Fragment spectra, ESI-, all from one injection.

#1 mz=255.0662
s [30-100%]: [211.077 [C14H11O2- (loss of CO2)]; 255.066 [precursor]]
m [10-30%]: [93.034 [C6H5O-]]
w [0-10%]: [117.034 [C8H5O-]; 193.066 [C14H9O- (loss of CH2O3)]; 209.062 [C14H9O2- (loss of CH2O2)]; 210.069]
Call: Level 3: C15H12O4 | [M-H]- | Hydrangenol or isomer | O=C1OC(c2ccc(O)cc2)Cc2cccc(O)c21. Belongs to Organoheterocyclic compounds / Benzopyrans. CE 27.5.

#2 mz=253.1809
s [30-100%]: [253.181 [precursor]]
w [0-10%]: [83.050 [C5H7O-]; 99.081 [C6H11O-]; 112.937; 151.113 [C10H15O-]; 167.216; 209.192 [C14H25O- (loss of CO2)]; 238.904]
Call: Ion formula C15H25O3-; adduct and structure open. CE 27.5.
Possible structures for C15H26O3 [M-H]- (probability): 4-(6-methyl-4-oxoheptan-2-yl)cyclohexane-1-carboxylic acid, CC(C)CC(=O)CC(C)C1CCC(C(=O)O)CC1, p=0.26; none of these, p=0.74

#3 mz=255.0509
s [30-100%]: [152.011 [C7H4O4-•]; 167.035 [C8H7O4- (loss of C3H4O3)]]
m [10-30%]: [123.045 [C7H7O2-]]
w [0-10%]: [87.008; 108.022; 165.056; 255.052 [precursor]]
Call: Likely formula C11H12O7 ([M-H]-, ion C11H11O7-). Likely class: Benzene and substituted derivatives. CE 27.5.

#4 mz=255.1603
s [30-100%]: [255.160 [precursor]]
m [10-30%]: [211.134 [C12H19O3- (loss of C2H4O)]]
w [0-10%]: [59.014 [C2H3O2-]; 71.050 [C4H7O-]; 83.014 [C4H3O2-]; 83.050 [C5H7O-]; 101.061 [C5H9O2-]; 125.097 [C8H13O-]; 153.128 [C10H17O-]; 167.144 [C11H19O- (loss of C3H4O3)]; 171.102 [C9H15O3- (loss of C5H8O)]; 181.161 [C12H21O- (loss of C2H2O3)]; 193.123 [C12H17O2- (loss of C2H6O2)]; 237.150 [C14H21O3- (loss of H2O)]]
Call: Likely formula C14H24O4 ([M-H]-, ion C14H23O4-). CE 27.5.
Possible structures for C14H24O4 [M-H]- (probability): 5-[2-[5-(3-hydroxybutyl)oxolan-2-yl]ethyl]oxolan-2-one, CC(O)CCC1CCC(CCC2CCC(=O)O2)O1, p=0.31; 1,4-dioxacyclohexadecane-5,16-dione, O=C1CCCCCCCCCCC(=O)OCCO1, p=0.10; CC1CCCCCCCC(O)C(O)C=CC(=O)O1 (in silico), p=0.06; CC(O)CC1(C)C(C)CCC(O)C12CCC(=O)O2 (in silico), p=0.03; none of these, p=0.50

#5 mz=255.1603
s [30-100%]: [255.160 [precursor]]
m [10-30%]: [195.140 [C12H19O2- (loss of C2H4O2)]]
w [0-10%]: [59.014 [C2H3O2-]; 96.108; 161.038; 165.128; 171.985; 193.160 [C13H21O- (loss of CH2O3)]; 194.928; 207.140 [C13H19O2- (loss of CH4O2)]; 219.139 [C14H19O2- (loss of 2 H2O)]; 225.149 [C13H21O3- (loss of CH2O)]; 237.150 [C14H21O3- (loss of H2O)]; 253.145]
Call: Ion formula C14H23O4-; adduct and structure open. CE 27.5.

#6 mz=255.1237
s [30-100%]: [213.113 [C11H17O4- (loss of C2H2O)]]
m [10-30%]: [59.014 [C2H3O2-]; 133.102 [C10H13-]; 195.103 [C11H15O3- (loss of C2H4O2)]; 211.077; 255.124 [precursor]]
w [0-10%]: [72.993 [C2HO3-]; 93.035 [C6H5O-]; 93.071 [C7H9-]; 149.097 [C10H13O-]]
Call: Ion formula C13H19O5-; adduct and structure open. CE 27.5.

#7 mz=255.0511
s [30-100%]: [152.011 [C7H4O4-•]; 167.035 [C8H7O4- (loss of C3H4O3)]]
m [10-30%]: [108.022 [C6H4O2-•]; 120.996; 123.045 [C7H7O2-]; 125.036]
w [0-10%]: [87.009; 211.128]
Call: Likely formula C11H12O7 ([M-H]-, ion C11H11O7-). CE 27.5.

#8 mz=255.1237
s [30-100%]: [211.134 [C12H19O3- (loss of CO2)]]
m [10-30%]: [151.113 [C10H15O-]; 183.139 [C11H19O2- (loss of C2O3)]; 255.124 [precursor]]
w [0-10%]: [57.034 [C3H5O-]; 59.014; 83.050; 97.066; 123.082; 153.128 [C10H17O-]; 193.159; 237.149]
Call: Likely formula C13H20O5 ([M-H]-, ion C13H19O5-). CE 27.5.

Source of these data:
Source given for the study: Selaginella moellendorffii
MS platform: Q Exactive
Data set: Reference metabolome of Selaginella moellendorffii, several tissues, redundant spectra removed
